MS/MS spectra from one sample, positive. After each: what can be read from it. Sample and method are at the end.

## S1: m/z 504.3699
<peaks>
  [107.0848,315]
  [109.1015,369] (C8H13+)
  [121.1006,132]
  [137.0964,154] (C9H13O+)
  [151.1121,641] (C10H15O+)
  [291.2315,210] (C19H31O2+)
  [319.2251,376]
  [451.3201,278] (C30H43O3+ (loss of 2 H2O + NH3))
  [453.3334,247]
  [469.3304,994] (C30H45O4+ (loss of H2O + NH3))
  [470.3368,270]
  [487.3432,1000] (C30H47O5+ (loss of NH3))
  [488.3479,212]
  [504.3694,323] (precursor)
</peaks>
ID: Likely formula C30H46O5 ([M+NH4]+, ion C30H50NO5+). It comes off at 9.3 min.

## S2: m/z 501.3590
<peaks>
  [121.1010,85]
  [123.1158,48]
  [135.1175,51]
  [163.1117,49] (C11H15O+)
  [193.1225,50] (C12H17O2+)
  [211.1368,53]
  [422.3587,52]
  [440.3716,95]
  [441.3756,61]
  [465.3357,146] (C31H45O3+ (loss of 2 H2O))
  [467.3151,76] (C30H43O4+ (loss of CH6O))
  [483.3475,603] (C31H47O4+ (loss of H2O))
  [484.3507,164]
  [501.3564,1000] (precursor)
</peaks>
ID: Best ion formula, uncertain: C31H49O5+. It comes off at 8.9 min.

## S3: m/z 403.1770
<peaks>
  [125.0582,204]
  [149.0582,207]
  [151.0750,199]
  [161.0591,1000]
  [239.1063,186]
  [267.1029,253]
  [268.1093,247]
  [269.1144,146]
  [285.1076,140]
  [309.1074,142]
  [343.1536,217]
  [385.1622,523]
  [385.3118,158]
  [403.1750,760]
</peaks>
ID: Unknown. It comes off at 8.5 min.

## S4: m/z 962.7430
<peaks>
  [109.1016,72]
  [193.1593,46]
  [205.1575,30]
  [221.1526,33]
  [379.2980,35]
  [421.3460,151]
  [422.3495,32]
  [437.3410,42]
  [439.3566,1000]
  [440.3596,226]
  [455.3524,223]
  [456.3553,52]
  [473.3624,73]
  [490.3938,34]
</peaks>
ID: No annotation. It comes off at 8.7 min.

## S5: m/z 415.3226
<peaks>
  [119.0851,28] (C9H11+)
  [161.1306,29]
  [173.1315,37]
  [175.1476,69]
  [187.1471,36]
  [191.1433,30] (C13H19O+)
  [193.1584,30] (C13H21O+)
  [205.1572,29]
  [229.1955,31] (C17H25+)
  [247.2044,52]
  [379.2997,107] (C27H39O+ (loss of 2 H2O))
  [397.3103,432] (C27H41O2+ (loss of H2O))
  [398.3127,97]
  [415.3208,1000] (precursor)
</peaks>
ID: Level 3: related to the [M+H]+ ion of 9-acetyl-17-hydroxy-10,14-dimethyl-20-oxahexacyclo[11.9.0.0<2,10>.0<4,9>.0<14, 19>.0<19,21>]docosane, CC(=O)C12CCCCC1CC1C3CC4OC45CC(O)CCC5(C)C3CCC12C, with +C2H4 (+28.0313 Da). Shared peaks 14, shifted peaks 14. Ion C27H43O3+, neutral C27H42O3. The link is tentative. It comes off at 8.9 min.

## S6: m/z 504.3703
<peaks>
  [151.1118,103] (C10H15O+)
  [193.1220,52] (C12H17O2+)
  [207.1372,82]
  [221.1522,55]
  [245.2261,87] (C18H29+)
  [273.2213,78] (C19H29O+)
  [291.2314,143] (C19H31O2+)
  [319.2260,269] (C20H31O3+)
  [451.3220,81] (C30H43O3+ (loss of 2 H2O + NH3))
  [469.3318,277] (C30H45O4+ (loss of H2O + NH3))
  [470.3333,57]
  [487.3428,1000] (C30H47O5+ (loss of NH3))
  [488.3457,212]
  [504.3717,55] (precursor)
</peaks>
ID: Likely formula C30H46O5 ([M+NH4]+, ion C30H50NO5+). It comes off at 9.1 min.

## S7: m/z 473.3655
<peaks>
  [109.1005,104] (C8H13+)
  [161.1319,87]
  [175.1487,140]
  [177.1634,89] (C13H21+)
  [187.1476,105] (C14H19+)
  [193.1583,82] (C13H21O+)
  [201.1637,96] (C15H21+)
  [379.3004,116] (C27H39O+ (loss of C3H10O3))
  [397.3110,232] (C27H41O2+ (loss of C3H8O2))
  [437.3406,157] (C30H45O2+ (loss of 2 H2O))
  [439.3568,170]
  [455.3524,318] (C30H47O3+ (loss of H2O))
  [456.3560,94]
  [473.3633,1000] (precursor)
</peaks>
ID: Composition C30H49O4+; not identified further. It comes off at 8.9 min.

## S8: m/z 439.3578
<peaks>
  [133.0988,55]
  [135.1156,61]
  [147.1158,55]
  [175.1483,55]
  [189.1621,155]
  [201.1634,83] (C15H21+)
  [203.1780,73]
  [207.1746,105] (C14H23O+)
  [215.1793,59] (C16H23+)
  [231.1737,53] (C16H23O+)
  [403.3362,58] (C30H43+ (loss of 2 H2O))
  [421.3465,440] (C30H45O+ (loss of H2O))
  [422.3515,133]
  [439.3572,1000] (precursor)
</peaks>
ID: Composition C30H47O2+; not identified further. It comes off at 9.1 min.

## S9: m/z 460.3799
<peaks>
  [163.1464,13]
  [203.1806,13]
  [219.1751,12]
  [255.2083,11]
  [273.2212,15]
  [275.2354,18]
  [407.3305,35]
  [425.3411,199] (C29H45O2+ (loss of H2O + NH3))
  [426.3456,50]
  [441.3611,15]
  [442.3374,25]
  [443.3515,1000] (C29H47O3+ (loss of NH3))
  [444.3549,239]
  [460.3771,145] (precursor)
</peaks>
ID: Composition C29H50NO3+; not identified further. It comes off at 8.6 min.

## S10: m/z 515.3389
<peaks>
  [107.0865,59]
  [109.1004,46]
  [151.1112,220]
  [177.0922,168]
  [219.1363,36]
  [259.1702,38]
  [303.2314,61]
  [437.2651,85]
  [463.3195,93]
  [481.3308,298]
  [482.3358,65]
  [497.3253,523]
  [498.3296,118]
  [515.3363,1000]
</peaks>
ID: Not annotated. It comes off at 8.9 min.

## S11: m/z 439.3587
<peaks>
  [109.1004,82]
  [121.1018,65]
  [161.1324,65]
  [175.1476,50]
  [187.1473,51]
  [189.1631,62]
  [201.1631,55]
  [203.1782,51]
  [207.1752,85] (C14H23O+)
  [217.1945,46] (C16H25+)
  [403.3357,76] (C30H43+ (loss of 2 H2O))
  [421.3469,387] (C30H45O+ (loss of H2O))
  [422.3498,78]
  [439.3564,1000] (precursor)
</peaks>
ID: Composition C30H47O2+; not identified further. It comes off at 8.7 min.

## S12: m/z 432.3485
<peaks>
  [159.1169,55]
  [173.1331,40]
  [187.1483,50] (C14H19+)
  [189.1632,35]
  [191.1425,60]
  [195.1372,55]
  [207.1736,36]
  [209.1533,67] (C13H21O2+)
  [379.3014,78] (C27H39O+ (loss of 2 H2O + NH3))
  [397.3102,476] (C27H41O2+ (loss of H2O + NH3))
  [398.3137,102]
  [415.3208,1000] (C27H43O3+ (loss of NH3))
  [416.3238,231]
  [432.3470,69] (precursor)
</peaks>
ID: Likely formula C27H42O3 ([M+NH4]+, ion C27H46NO3+). It comes off at 8.9 min.

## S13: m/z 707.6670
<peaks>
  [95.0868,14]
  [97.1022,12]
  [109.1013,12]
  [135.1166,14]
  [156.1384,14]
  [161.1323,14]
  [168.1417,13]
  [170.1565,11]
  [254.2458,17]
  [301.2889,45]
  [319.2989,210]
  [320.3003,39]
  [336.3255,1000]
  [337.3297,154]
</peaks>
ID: Unassigned. It comes off at 9.2 min.

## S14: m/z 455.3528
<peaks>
  [109.1008,41] (C8H13+)
  [121.1006,27]
  [125.0964,28] (C8H13O+)
  [149.1328,27]
  [161.1345,28]
  [189.1639,24] (C14H21+)
  [201.1645,33] (C15H21+)
  [213.1650,24] (C16H21+)
  [219.1740,26] (C15H23O+)
  [287.2329,24]
  [419.3330,56] (C30H43O+ (loss of 2 H2O))
  [437.3412,238] (C30H45O2+ (loss of H2O))
  [438.3433,61]
  [455.3521,1000] (precursor)
</peaks>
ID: Composition C30H47O3+; not identified further. It comes off at 9.2 min.

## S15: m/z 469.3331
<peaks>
  [107.0855,91] (C8H11+)
  [109.1002,76]
  [121.1011,60]
  [123.1164,63]
  [137.0964,124] (C9H13O+)
  [151.1111,98]
  [177.0916,112] (C11H13O2+)
  [205.1218,63] (C13H17O2+)
  [221.1160,85]
  [423.3223,93]
  [433.3093,62] (C30H41O2+ (loss of 2 H2O))
  [451.3200,681] (C30H43O3+ (loss of H2O))
  [452.3245,163]
  [469.3318,1000] (precursor)
</peaks>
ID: Composition C30H45O4+; not identified further. It comes off at 9.3 min.

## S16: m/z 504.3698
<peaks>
  [109.1007,411] (C8H13+)
  [133.1000,130]
  [135.1171,129]
  [189.1624,126]
  [277.2155,131] (C18H29O2+)
  [313.2162,145] (C21H29O2+)
  [329.2120,163] (C21H29O3+)
  [347.2216,252] (C21H31O4+)
  [453.3351,315]
  [469.3317,813] (C30H45O4+ (loss of H2O + NH3))
  [470.3371,172]
  [487.3416,1000] (C30H47O5+ (loss of NH3))
  [488.3458,196]
  [504.3661,413] (precursor)
</peaks>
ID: Likely formula C30H46O5 ([M+NH4]+, ion C30H50NO5+). It comes off at 8.7 min.

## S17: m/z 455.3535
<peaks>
  [161.1324,64]
  [175.1487,64]
  [187.1475,66]
  [199.1473,64]
  [201.1634,71] (C15H21+)
  [205.1587,43] (C14H21O+)
  [207.1745,42] (C14H23O+)
  [217.1580,48]
  [379.2997,44] (C27H39O+ (loss of C3H8O2))
  [397.3096,129] (C27H41O2+ (loss of C3H6O))
  [413.3046,77] (C27H41O3+ (loss of C3H6))
  [437.3411,317] (C30H45O2+ (loss of H2O))
  [438.3438,79]
  [455.3523,1000] (precursor)
</peaks>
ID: Composition C30H47O3+; not identified further. It comes off at 8.9 min.

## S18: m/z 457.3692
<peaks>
  [109.1015,85] (C8H13+)
  [121.1009,36]
  [161.1324,38]
  [187.1477,38]
  [189.1631,61]
  [201.1636,52] (C15H21+)
  [203.1800,41] (C15H23+)
  [273.2206,78] (C19H29O+)
  [421.3448,191]
  [422.3479,47]
  [427.3563,65] (C29H47O2+ (loss of CH2O))
  [439.3572,1000] (C30H47O2+ (loss of H2O))
  [440.3603,262]
  [457.3654,342] (precursor)
</peaks>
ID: Composition C30H49O3+; not identified further. It comes off at 8.7 min.

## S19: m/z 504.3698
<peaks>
  [119.0847,74]
  [167.1058,73]
  [179.1059,77]
  [197.1173,87] (C11H17O3+)
  [273.2210,87] (C19H29O+)
  [291.2311,62] (C19H31O2+)
  [319.2270,61] (C20H31O3+)
  [451.3202,194] (C30H43O3+ (loss of 2 H2O + NH3))
  [453.3346,124]
  [469.3311,907] (C30H45O4+ (loss of H2O + NH3))
  [470.3346,201]
  [487.3420,1000] (C30H47O5+ (loss of NH3))
  [488.3445,199]
  [504.3697,78] (precursor)
</peaks>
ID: Likely formula C30H46O5 ([M+NH4]+, ion C30H50NO5+). It comes off at 8.5 min.

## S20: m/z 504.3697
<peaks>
  [107.0852,184] (C8H11+)
  [109.1006,191] (C8H13+)
  [151.1118,264] (C10H15O+)
  [193.1229,208] (C12H17O2+)
  [207.1391,268] (C13H19O2+)
  [221.1518,208]
  [273.2202,178]
  [291.2305,458]
  [319.2264,549] (C20H31O3+)
  [451.3211,246] (C30H43O3+ (loss of 2 H2O + NH3))
  [469.3317,1000] (C30H45O4+ (loss of H2O + NH3))
  [470.3410,196] (C30H46O4+•)
  [487.3411,933] (C30H47O5+ (loss of NH3))
  [504.3662,263] (precursor)
</peaks>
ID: Likely formula C30H46O5 ([M+NH4]+, ion C30H50NO5+). It comes off at 9.0 min.

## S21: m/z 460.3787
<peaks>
  [95.0857,142] (C7H11+)
  [147.1176,112]
  [163.1474,120]
  [231.2102,154] (C17H27+)
  [261.1822,104]
  [371.2934,205] (C25H39O2+ (loss of C4H11NO))
  [407.3301,341] (C29H43O+ (loss of 2 H2O + NH3))
  [425.3408,932] (C29H45O2+ (loss of H2O + NH3))
  [426.3455,307]
  [429.3371,294] (C28H45O3+ (loss of CH5N))
  [442.3387,119]
  [443.3511,1000] (C29H47O3+ (loss of NH3))
  [444.3553,215]
  [460.3767,242] (precursor)
</peaks>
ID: Composition C29H50NO3+; not identified further. It comes off at 9.0 min.

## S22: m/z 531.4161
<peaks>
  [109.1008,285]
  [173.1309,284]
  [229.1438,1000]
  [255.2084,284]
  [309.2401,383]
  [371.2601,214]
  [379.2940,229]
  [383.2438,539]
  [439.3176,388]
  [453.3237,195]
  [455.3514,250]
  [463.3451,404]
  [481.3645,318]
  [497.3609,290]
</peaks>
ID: Unassigned. It comes off at 8.5 min.

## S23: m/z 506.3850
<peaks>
  [109.1022,166] (C8H13+)
  [119.0855,365] (C9H11+)
  [145.1010,413] (C11H13+)
  [147.0805,171] (C10H11O+)
  [161.1321,194]
  [163.1112,400]
  [171.1167,557] (C13H15+)
  [189.1274,215] (C13H17O+)
  [199.1113,316] (C14H15O+)
  [217.1218,1000] (C14H17O2+)
  [235.1334,192] (C14H19O3+)
  [453.3359,190] (C30H45O3+ (loss of 2 H2O + NH3))
  [471.3455,565]
  [489.3567,228] (C30H49O5+ (loss of NH3))
</peaks>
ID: Likely formula C30H48O5 ([M+NH4]+, ion C30H52NO5+). It comes off at 8.7 min.

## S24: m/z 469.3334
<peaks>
  [109.1028,63]
  [121.1011,69]
  [161.1332,63]
  [163.1458,60]
  [173.1331,79] (C13H17+)
  [175.1502,74]
  [177.0934,85]
  [221.1550,79] (C14H21O2+)
  [433.3105,59] (C30H41O2+ (loss of 2 H2O))
  [435.3279,81]
  [451.3206,464] (C30H43O3+ (loss of H2O))
  [452.3246,121]
  [453.3373,144]
  [469.3306,1000] (precursor)
</peaks>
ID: Composition C30H45O4+; not identified further. It comes off at 9.0 min.
Structure candidates, most likely first: 11-Anhydro-16-oxoalisol A, CC(CC(O)C(O)C(C)(C)O)C1=C2C=CC3C4(C)CCC(=O)C(C)(C)C4CCC3(C)C2(C)CC1=O as [M+H-H2O]+ (0.09); Ganoderic acid dm, CC(=CCCC(C)C1CCC2(C)C3=C(CCC12C)C1(C)CCC(=O)C(C)(C)C1CC3=O)C(=O)O as [M+H]+ (0.09); something else (0.82)

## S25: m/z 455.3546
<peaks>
  [109.1008,88] (C8H13+)
  [119.0851,68] (C9H11+)
  [121.1005,159]
  [123.1170,65]
  [135.1161,94]
  [161.1324,103]
  [173.1327,73] (C13H17+)
  [311.2347,90]
  [317.2467,102] (C21H33O2+)
  [329.2477,739] (C22H33O2+)
  [330.2502,115]
  [437.3416,539] (C30H45O2+ (loss of H2O))
  [438.3428,138]
  [455.3524,1000] (precursor)
</peaks>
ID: Composition C30H47O3+; not identified further. It comes off at 8.6 min.

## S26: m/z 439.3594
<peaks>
  [109.1013,61] (C8H13+)
  [161.1322,14]
  [175.1488,15]
  [187.1480,17] (C14H19+)
  [193.1585,14] (C13H21O+)
  [205.1579,15]
  [215.1790,13] (C16H23+)
  [217.1954,27] (C16H25+)
  [221.1531,16] (C14H21O2+)
  [223.1698,14] (C14H23O2+)
  [339.2667,13]
  [421.3465,110] (C30H45O+ (loss of H2O))
  [422.3504,26]
  [439.3593,1000] (precursor)
</peaks>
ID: Composition C30H47O2+; not identified further. It comes off at 8.7 min.

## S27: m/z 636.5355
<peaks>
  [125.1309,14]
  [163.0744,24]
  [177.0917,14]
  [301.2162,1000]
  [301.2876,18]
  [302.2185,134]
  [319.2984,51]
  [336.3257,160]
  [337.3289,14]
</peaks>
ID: Unknown. It comes off at 9.2 min.

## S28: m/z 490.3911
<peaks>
  [121.1010,153]
  [217.1217,272] (C14H17O2+)
  [329.2481,135] (C22H33O2+)
  [339.2658,135]
  [379.3007,453] (C27H39O+)
  [397.3093,536] (C27H41O2+ (loss of C3H11NO2))
  [421.3447,161]
  [437.3416,215] (C30H45O2+ (loss of 2 H2O + NH3))
  [439.3563,892]
  [440.3598,180]
  [455.3522,1000] (C30H47O3+ (loss of H2O + NH3))
  [456.3554,218]
  [473.3621,507] (C30H49O4+ (loss of NH3))
  [490.3871,218] (precursor)
</peaks>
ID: Best ion formula, uncertain: C30H52NO4+. It comes off at 8.6 min.

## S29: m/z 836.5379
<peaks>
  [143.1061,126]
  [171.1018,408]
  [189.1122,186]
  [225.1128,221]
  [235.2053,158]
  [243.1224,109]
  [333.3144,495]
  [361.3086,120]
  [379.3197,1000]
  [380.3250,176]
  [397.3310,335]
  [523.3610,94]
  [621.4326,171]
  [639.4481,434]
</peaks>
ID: Unknown. It comes off at 8.7 min.

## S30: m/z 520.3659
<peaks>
  [95.0864,49] (C7H11+)
  [121.1011,49]
  [123.1173,52]
  [165.0900,61]
  [169.0870,192] (C9H13O3+)
  [273.2191,77]
  [385.2735,576] (C25H37O3+)
  [386.2744,85]
  [449.3023,83]
  [467.3159,522] (C30H43O4+ (loss of 2 H2O + NH3))
  [468.3208,99]
  [485.3258,1000] (C30H45O5+ (loss of H2O + NH3))
  [486.3279,201]
  [503.3362,210] (C30H47O6+ (loss of NH3))
</peaks>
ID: Likely formula C30H46O6 ([M+NH4]+, ion C30H50NO6+). It comes off at 8.6 min.

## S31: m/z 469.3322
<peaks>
  [95.0860,67] (C7H11+)
  [107.0840,93]
  [161.1327,68]
  [175.1475,62]
  [203.1413,76]
  [267.1966,69] (C16H27O3+)
  [423.3242,114]
  [433.3112,104] (C30H41O2+ (loss of 2 H2O))
  [434.3097,58]
  [435.3250,68]
  [451.3197,593] (C30H43O3+ (loss of H2O))
  [452.3251,214]
  [453.3301,66]
  [469.3307,1000] (precursor)
</peaks>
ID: Composition C30H45O4+; not identified further. It comes off at 8.5 min.
Structure candidates for C30H46O5 [M+H-H2O]+, most likely first: 11-Anhydro-16-oxoalisol A, CC(CC(O)C(O)C(C)(C)O)C1=C2C=CC3C4(C)CCC(=O)C(C)(C)C4CCC3(C)C2(C)CC1=O (0.30); something else (0.70)

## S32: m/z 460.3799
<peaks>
  [149.1321,17]
  [201.1628,17]
  [219.1751,18]
  [275.2365,22]
  [407.3301,52] (C29H43O+ (loss of 2 H2O + NH3))
  [423.3616,21]
  [424.3311,17]
  [425.3411,230] (C29H45O2+ (loss of H2O + NH3))
  [426.3467,46]
  [441.3625,90]
  [442.3679,56] (C29H48NO2+ (loss of H2O))
  [443.3516,1000] (C29H47O3+ (loss of NH3))
  [444.3556,233]
  [460.3798,75] (precursor)
</peaks>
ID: Composition C29H50NO3+; not identified further. It comes off at 8.8 min.

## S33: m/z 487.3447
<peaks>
  [109.1009,151] (C8H13+)
  [123.1172,160]
  [135.1166,139]
  [195.1007,272]
  [247.1335,131] (C15H19O3+)
  [331.2240,135]
  [437.3393,134]
  [451.3230,407] (C30H43O3+ (loss of 2 H2O))
  [452.3238,139]
  [453.3357,483]
  [469.3319,1000] (C30H45O4+ (loss of H2O))
  [470.3372,418]
  [471.3473,452]
  [487.3413,960] (precursor)
</peaks>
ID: Composition C30H47O5+; not identified further. It comes off at 8.8 min.

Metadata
Source given for the study: eudicotyledons
Acquired on: Maxis II q-TOF
Preparation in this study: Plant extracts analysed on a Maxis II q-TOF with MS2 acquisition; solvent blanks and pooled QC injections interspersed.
Dataset: Various plant parts
Keywords: Euphorbia, LC-MS
Accession: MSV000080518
